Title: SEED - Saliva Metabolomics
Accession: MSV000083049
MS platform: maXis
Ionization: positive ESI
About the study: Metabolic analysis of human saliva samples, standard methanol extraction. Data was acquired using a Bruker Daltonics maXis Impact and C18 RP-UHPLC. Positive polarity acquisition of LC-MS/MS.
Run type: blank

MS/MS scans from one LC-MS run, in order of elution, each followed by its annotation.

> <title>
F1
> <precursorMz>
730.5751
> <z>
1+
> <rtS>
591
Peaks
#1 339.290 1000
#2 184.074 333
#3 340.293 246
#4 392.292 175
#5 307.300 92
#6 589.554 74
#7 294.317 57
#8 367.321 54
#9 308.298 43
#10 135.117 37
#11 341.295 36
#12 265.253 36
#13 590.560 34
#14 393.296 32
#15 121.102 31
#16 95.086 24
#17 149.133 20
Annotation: Composition C41H81NO7P+; not identified further. Likely class: Glycerophospholipids. (p = 0.99).
Fragment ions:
  294.317 = C20H40N+
  307.300 = C21H39O+
  339.290 = C21H39O3+
  367.321 = C23H43O3+
  392.292 = C20H43NO4P+
  589.554 = C39H73O3+ (C2H8NO4P lost)

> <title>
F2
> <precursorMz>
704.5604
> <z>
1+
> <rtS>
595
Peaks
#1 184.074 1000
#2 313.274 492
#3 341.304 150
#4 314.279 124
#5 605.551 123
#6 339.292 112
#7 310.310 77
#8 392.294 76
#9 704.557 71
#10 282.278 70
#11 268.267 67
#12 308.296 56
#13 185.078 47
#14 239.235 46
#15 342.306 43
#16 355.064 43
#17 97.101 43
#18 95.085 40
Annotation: [M+H]+ of PC O-31:1, C39H78NO7P (rule-based lipid annotation).
Fragment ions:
  97.101 = C7H13+
  308.296 = C20H38NO+
  310.310 = C20H40NO+
  313.274 = C19H37O3+
  339.292 = C21H39O3+
  341.304 = C21H41O3+
  392.294 = C20H43NO4P+
  605.551 = C39H73O4+ (H6NO3P lost)
  704.557 = precursor

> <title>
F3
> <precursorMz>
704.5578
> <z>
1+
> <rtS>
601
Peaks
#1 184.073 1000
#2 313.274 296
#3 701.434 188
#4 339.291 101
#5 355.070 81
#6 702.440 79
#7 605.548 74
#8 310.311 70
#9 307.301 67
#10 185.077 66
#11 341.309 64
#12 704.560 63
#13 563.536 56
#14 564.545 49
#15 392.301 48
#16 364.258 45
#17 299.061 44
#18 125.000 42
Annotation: Composition C39H79NO7P+; not identified further. Likely class: Glycerophospholipids. (p = 0.94).
Fragment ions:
  125.000 = C2H6O4P+
  307.301 = C21H39O+
  310.311 = C20H40NO+
  313.274 = C19H37O3+
  339.291 = C21H39O3+
  704.560 = precursor

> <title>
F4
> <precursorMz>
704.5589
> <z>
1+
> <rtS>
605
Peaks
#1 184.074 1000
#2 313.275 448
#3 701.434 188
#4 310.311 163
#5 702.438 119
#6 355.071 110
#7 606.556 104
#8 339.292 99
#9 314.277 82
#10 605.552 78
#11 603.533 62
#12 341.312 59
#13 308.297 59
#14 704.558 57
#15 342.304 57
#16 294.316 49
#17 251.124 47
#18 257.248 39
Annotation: Level 3: PC O-31:1 | C39H78NO7P | [M+H]+.
Fragment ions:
  294.316 = C20H40N+
  310.311 = C20H40NO+
  313.275 = C19H37O3+
  603.533 = C39H71O4+ (H8NO3P lost)
  605.552 = C39H73O4+ (H6NO3P lost)
  704.558 = precursor

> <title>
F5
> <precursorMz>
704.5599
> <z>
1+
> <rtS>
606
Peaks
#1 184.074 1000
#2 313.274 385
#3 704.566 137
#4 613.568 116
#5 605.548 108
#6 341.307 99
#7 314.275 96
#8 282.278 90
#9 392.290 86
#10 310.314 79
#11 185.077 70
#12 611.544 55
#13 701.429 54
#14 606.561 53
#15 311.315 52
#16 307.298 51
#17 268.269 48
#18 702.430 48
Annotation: [M+H]+ of PC O-31:1, C39H78NO7P (rule-based lipid annotation).
Fragment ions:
  282.278 = C18H36NO+
  313.274 = C19H37O3+
  341.307 = C21H41O3+
  606.561 = C35H77NO4P+ (C4H2O3 lost)
  613.568 = C38H78O3P+ (CHNO4 lost)
  704.566 = precursor

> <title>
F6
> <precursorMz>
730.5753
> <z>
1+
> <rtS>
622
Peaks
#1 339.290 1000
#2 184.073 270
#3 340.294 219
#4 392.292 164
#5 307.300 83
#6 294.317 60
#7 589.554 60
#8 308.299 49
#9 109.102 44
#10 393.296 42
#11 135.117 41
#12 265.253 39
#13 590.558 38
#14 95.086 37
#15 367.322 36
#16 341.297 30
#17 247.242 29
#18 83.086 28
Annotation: Composition C41H81NO7P+; not identified further. Likely class: Glycerophospholipids. (p = 0.99).
Fragment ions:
  109.102 = C8H13+
  135.117 = C10H15+
  294.317 = C20H40N+
  307.300 = C21H39O+
  339.290 = C21H39O3+
  392.292 = C20H43NO4P+
  589.554 = C39H73O3+ (C2H8NO4P lost)

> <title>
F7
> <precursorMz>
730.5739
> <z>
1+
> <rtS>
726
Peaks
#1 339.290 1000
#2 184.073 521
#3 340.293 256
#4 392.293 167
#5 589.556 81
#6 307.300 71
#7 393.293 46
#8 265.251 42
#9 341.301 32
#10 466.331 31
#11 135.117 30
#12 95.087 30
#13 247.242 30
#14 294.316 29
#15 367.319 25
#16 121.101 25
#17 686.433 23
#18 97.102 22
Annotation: Composition C41H81NO7P+; not identified further. (p = 0.99).
Fragment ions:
  307.300 = C21H39O+
  339.290 = C21H39O3+
  392.293 = C20H43NO4P+
  589.556 = C39H73O3+ (C2H8NO4P lost)

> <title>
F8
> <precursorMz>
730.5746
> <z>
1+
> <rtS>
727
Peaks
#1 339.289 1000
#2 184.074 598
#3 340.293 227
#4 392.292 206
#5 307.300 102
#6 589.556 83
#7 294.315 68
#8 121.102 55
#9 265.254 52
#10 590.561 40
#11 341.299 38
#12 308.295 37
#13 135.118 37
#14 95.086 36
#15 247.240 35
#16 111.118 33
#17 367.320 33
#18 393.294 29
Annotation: Composition C41H81NO7P+; not identified further. Likely class: Glycerophospholipids. (p = 0.99).
Fragment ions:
  121.102 = C9H13+
  265.254 = C18H33O+
  294.315 = C20H40N+
  307.300 = C21H39O+
  339.289 = C21H39O3+
  392.292 = C20H43NO4P+
  589.556 = C39H73O3+ (C2H8NO4P lost)

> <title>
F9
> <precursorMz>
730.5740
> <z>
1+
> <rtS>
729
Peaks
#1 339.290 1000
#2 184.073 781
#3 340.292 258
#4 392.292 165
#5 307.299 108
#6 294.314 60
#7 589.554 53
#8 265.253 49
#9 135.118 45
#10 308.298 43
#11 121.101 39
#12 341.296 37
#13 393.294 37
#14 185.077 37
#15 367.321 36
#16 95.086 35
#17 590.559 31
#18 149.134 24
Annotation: Composition C41H81NO7P+; not identified further. (p = 0.99).
Fragment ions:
  135.118 = C10H15+
  265.253 = C18H33O+
  307.299 = C21H39O+
  339.290 = C21H39O3+
  392.292 = C20H43NO4P+
  589.554 = C39H73O3+ (C2H8NO4P lost)
